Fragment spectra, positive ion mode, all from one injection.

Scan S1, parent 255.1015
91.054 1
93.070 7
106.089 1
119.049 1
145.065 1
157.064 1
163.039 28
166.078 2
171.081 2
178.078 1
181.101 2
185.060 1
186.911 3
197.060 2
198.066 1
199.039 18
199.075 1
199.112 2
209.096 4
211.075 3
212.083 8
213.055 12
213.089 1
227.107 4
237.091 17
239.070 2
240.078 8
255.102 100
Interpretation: The ion is C16H15O3+. It comes off at 756 s.
Fragment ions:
- 91.054: C7H7+ (C9H8O3 lost)
- 93.070: C7H9+ (C9H6O3 lost)
- 119.049: C8H7O+ (C8H8O2 lost)
- 163.039: C9H7O3+ (C7H8 lost)
- 171.081: C12H11O+ (C4H4O2 lost)
- 181.101: C14H13+ (C2H2O3 lost)
- 185.060: C12H9O2+ (C4H6O lost)
- 197.060: C13H9O2+ (C3H6O lost)
- 199.039: C12H7O3+ (C4H8 lost)
- 199.112: C14H15O+ (C2O2 lost)
- 209.096: C15H13O+ (CH2O2 lost)
- 211.075: C14H11O2+ (C2H4O lost)
- 212.083: C14H12O2+•
- 213.055: C13H9O3+ (C3H6 lost)
- 227.107: C15H15O2+ (CO lost)
- 237.091: C16H13O2+ (H2O lost)
- 239.070: C15H11O3+ (CH4 lost)
- 240.078: C15H12O3+•
- 255.102: C16H15O3+ precursor

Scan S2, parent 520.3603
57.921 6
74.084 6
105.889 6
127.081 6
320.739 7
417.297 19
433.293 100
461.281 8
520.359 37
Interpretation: No confident match or formula. It comes off at 756 s.

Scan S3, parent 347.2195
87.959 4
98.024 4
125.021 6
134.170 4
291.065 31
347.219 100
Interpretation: No confident match or formula. It comes off at 737 s.

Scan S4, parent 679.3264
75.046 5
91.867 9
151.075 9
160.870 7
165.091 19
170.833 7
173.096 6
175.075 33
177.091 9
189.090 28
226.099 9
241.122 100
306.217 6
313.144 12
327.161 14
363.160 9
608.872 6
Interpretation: No confident match or formula. It comes off at 753 s.

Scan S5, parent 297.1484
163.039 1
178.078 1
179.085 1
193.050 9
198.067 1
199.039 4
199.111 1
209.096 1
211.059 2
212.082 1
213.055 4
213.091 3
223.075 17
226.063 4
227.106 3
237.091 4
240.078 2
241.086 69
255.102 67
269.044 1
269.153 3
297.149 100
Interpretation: The ion is C19H21O3+. It comes off at 755 s.
Fragment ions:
- 199.039: C12H7O3+ (C7H14 lost)
- 213.055: C13H9O3+ (C6H12 lost)
- 213.091: C14H13O2+ (C5H8O lost)
- 223.075: C15H11O2+ (C4H10O lost)
- 237.091: C16H13O2+ (C3H8O lost)
- 241.086: C15H13O3+ (C4H8 lost)
- 255.102: C16H15O3+ (C3H6 lost)
- 297.149: C19H21O3+ precursor

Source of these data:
Instrument: Q Exactive
Preparation in this study: Pooled natural product library plates 8, 10, 18, 20 and 28 analysed by LC-MS/MS on a Q Exactive with varying in-source fragmentation energies and ddMS2 collision energies.
Method: ddMS2 collision energy 20 eV with in-source fragmentation
Run type: standard
Material: NIH natural products library pooled plates 8, 10, 18, 20, 28
Study: IIN - Benchmarking dataset - NIH Natural Products - Dilutions and in-source fragmentation experiments
MassIVE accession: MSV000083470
